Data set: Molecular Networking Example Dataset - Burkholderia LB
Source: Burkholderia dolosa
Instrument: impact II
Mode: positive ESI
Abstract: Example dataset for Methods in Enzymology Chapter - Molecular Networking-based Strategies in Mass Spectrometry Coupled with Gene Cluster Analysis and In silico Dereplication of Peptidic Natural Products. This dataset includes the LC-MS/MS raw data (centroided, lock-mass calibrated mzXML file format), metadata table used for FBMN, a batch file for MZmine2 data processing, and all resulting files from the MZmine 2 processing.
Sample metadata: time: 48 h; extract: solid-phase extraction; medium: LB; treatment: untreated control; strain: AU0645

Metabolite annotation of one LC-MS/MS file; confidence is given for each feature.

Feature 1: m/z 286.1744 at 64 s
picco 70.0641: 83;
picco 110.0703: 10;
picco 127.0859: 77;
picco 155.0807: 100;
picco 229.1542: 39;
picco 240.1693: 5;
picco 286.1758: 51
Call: Ion C13H24N3O4+, likely [M+H]+ of C13H23N3O4; structure open. Class: Polypeptides. (p = 0.98).
Fragment ions: 286.1758 = precursor; 240.1693 = C12H22N3O2+ (CH2O2 lost); 229.1542 = C11H21N2O3+ (C2H3NO lost); 155.0807 = C7H11N2O2+ (C6H13NO2 lost); 127.0859 = C6H11N2O+ (C7H13NO3 lost); 110.0703 = C5H8N3+ (C8H16O4 lost); 70.0641 = C4H8N+

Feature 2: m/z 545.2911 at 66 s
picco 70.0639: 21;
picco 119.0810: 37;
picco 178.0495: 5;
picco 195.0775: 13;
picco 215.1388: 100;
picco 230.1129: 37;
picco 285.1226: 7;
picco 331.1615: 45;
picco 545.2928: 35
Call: Ion C23H41N6O9+, likely [M+H]+ of C23H40N6O9; structure open. (p = 0.93).
Fragment ions: 545.2928 = precursor; 331.1615 = C13H23N4O6+; 285.1226 = C16H17N2O3+; 230.1129 = C9H16N3O4+; 215.1388 = C10H19N2O3+; 195.0775 = C9H11N2O3+; 178.0495 = C9H8NO3+; 119.0810 = C4H11N2O2+; 70.0639 = C4H8N+

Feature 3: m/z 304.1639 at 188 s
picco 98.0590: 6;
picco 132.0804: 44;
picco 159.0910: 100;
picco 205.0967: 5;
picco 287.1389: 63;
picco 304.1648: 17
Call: Ion C16H22N3O3+, likely [M+H]+ of C16H21N3O3; structure open. Class: Carboxylic acids and derivatives. (p = 0.89).
Fragment ions: 304.1648 = precursor; 287.1389 = C16H19N2O3+ (NH3 lost); 205.0967 = C11H13N2O2+ (C5H9NO lost); 159.0910 = C10H11N2+ (C6H11NO3 lost); 132.0804 = C9H10N+ (C7H12N2O3 lost); 98.0590 = C5H8NO+
Ranked candidates for C16H21N3O3 [M+H]+: tryptophylvaline, CC(C)C(NC(=O)C(N)Cc1c[nH]c2ccccc12)C(=O)O 30%; CCCC(NC(=O)C(N)Cc1c[nH]c2ccccc12)C(=O)O (in silico) 7%; COC(=O)C(C)(C)NC(=O)C(N)Cc1c[nH]c2ccccc12 (in silico) 3%; something else 60%

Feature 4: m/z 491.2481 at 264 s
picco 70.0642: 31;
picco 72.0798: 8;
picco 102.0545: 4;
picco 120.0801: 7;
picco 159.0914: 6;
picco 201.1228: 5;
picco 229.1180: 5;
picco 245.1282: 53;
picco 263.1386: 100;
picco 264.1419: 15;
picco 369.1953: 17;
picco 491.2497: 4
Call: Ion C24H35N4O7+, likely [M+H]+ of C24H34N4O7; structure open. Class: Carboxylic acids and derivatives. (p = 0.97).
Fragment ions: 491.2497 = precursor; 263.1386 = C14H19N2O3+; 245.1282 = C14H17N2O2+; 229.1180 = C10H17N2O4+; 201.1228 = C9H17N2O3+; 159.0914 = C10H11N2+; 120.0801 = C8H10N+; 102.0545 = C4H8NO2+; 72.0798 = C4H10N+; 70.0642 = C4H8N+
Ranked candidates for C24H34N4O7 [M+H]+: CC(C)C(N)C(=O)NC(CCC(=O)O)C(=O)N1CCCC1C(=O)NC(Cc1ccccc1)C(=O)O (in silico) 21%; something else 79%

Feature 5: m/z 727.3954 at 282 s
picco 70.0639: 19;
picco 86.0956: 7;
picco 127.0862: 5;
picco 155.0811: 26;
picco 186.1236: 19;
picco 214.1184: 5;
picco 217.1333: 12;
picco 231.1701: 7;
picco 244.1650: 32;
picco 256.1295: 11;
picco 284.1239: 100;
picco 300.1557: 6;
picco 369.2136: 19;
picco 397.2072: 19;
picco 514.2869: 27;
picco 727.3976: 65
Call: Ion C32H55N8O11+, likely [M+H]+ of C32H54N8O11; structure open. Class: Carboxylic acids and derivatives. (p = 0.90).
Fragment ions: 727.3976 = precursor; 244.1650 = C11H22N3O3+; 231.1701 = C11H23N2O3+; 217.1333 = C13H17N2O+; 214.1184 = C9H16N3O3+; 186.1236 = C8H16N3O2+; 155.0811 = C7H11N2O2+; 127.0862 = C6H11N2O+; 86.0956 = C5H12N+; 70.0639 = C4H8N+
Ranked candidates for C32H54N8O11 [M+H]+: CCC(C)C(NC(=O)C(CCC(=O)O)NC(=O)CNC(=O)C1CCCN1C(=O)C(NC(=O)C(N)CC(N)=O)C(C)C)C(=O)NC(C(=O)O)C(C)C (in silico) 8%; CC(C)CC(NC(=O)C(CCC(=O)O)NC(=O)CNC(=O)C1CCCN1C(=O)C(NC(=O)C(N)CC(N)=O)C(C)C)C(=O)NC(C(=O)O)C(C)C (in silico) 3%; something else 89%

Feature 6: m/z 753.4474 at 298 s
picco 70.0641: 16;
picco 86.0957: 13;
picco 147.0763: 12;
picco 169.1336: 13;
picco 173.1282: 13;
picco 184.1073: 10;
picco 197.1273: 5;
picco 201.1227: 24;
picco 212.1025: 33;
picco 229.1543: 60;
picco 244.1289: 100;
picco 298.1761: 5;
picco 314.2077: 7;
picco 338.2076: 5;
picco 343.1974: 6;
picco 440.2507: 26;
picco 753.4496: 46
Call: Ion C35H61N8O10+, likely [M+H]+ of C35H60N8O10; structure open. Class: Polypeptides. (p = 0.90).
Fragment ions: 753.4496 = precursor; 229.1543 = C11H21N2O3+; 212.1025 = C9H14N3O3+; 201.1227 = C9H17N2O3+; 184.1073 = C8H14N3O2+; 173.1282 = C8H17N2O2+; 169.1336 = C9H17N2O+; 147.0763 = C5H11N2O3+; 86.0957 = C5H12N+; 70.0641 = C4H8N+

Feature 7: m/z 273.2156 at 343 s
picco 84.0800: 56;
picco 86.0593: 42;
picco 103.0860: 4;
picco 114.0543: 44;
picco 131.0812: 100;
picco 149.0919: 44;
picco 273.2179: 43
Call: Ion C14H29N2O3+, likely [M+H]+ of C14H28N2O3; structure open. Class: Carboxylic acids and derivatives. (p = 0.94).
Fragment ions: 273.2179 = precursor; 149.0919 = C5H13N2O3+ (C9H16 lost); 131.0812 = C5H11N2O2+ (C9H18O lost); 114.0543 = C5H8NO2+ (C9H21NO lost); 103.0860 = C4H11N2O+ (C10H18O2 lost); 86.0593 = C4H8NO+ (C10H21NO2 lost); 84.0800 = C5H10N+ (C9H19NO3 lost)

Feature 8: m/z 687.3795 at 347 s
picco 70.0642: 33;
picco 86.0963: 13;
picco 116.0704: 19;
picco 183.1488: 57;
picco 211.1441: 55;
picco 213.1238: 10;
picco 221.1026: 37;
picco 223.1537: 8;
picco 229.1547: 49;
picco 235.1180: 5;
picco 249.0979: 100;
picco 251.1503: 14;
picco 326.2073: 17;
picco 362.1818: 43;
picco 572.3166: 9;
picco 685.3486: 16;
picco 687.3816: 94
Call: Ion C33H51N8O8+, likely [M+H]+ of C33H50N8O8; structure open. Class: Polypeptides. (p = 0.91).
Fragment ions: 687.3816 = precursor; 229.1547 = C11H21N2O3+; 213.1238 = C10H17N2O3+; 211.1441 = C11H19N2O2+; 183.1488 = C10H19N2O+; 116.0704 = C5H10NO2+; 86.0963 = C5H12N+; 70.0642 = C4H8N+

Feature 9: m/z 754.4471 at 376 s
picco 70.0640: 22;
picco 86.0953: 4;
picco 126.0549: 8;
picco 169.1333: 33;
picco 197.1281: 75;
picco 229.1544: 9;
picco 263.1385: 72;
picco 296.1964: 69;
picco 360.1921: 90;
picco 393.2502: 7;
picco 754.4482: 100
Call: The ion is C39H60N7O8+. Class: Polypeptides. (p = 0.99).
Fragment ions: 754.4482 = precursor; 296.1964 = C15H26N3O3+; 263.1385 = C14H19N2O3+; 229.1544 = C11H21N2O3+; 197.1281 = C10H17N2O2+; 169.1333 = C9H17N2O+; 126.0549 = C6H8NO2+; 86.0953 = C5H12N+; 70.0640 = C4H8N+

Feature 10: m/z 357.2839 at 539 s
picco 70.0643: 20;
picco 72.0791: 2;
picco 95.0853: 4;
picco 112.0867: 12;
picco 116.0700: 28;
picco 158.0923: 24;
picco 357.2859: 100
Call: Ion C18H37N4O3+, likely [M+H]+ of C18H36N4O3; structure open. (p = 0.99).
Fragment ions: 357.2859 = precursor; 158.0923 = C6H12N3O2+ (C12H25NO lost); 116.0700 = C5H10NO2+; 112.0867 = C5H10N3+; 95.0853 = C7H11+; 72.0791 = C4H10N+; 70.0643 = C4H8N+
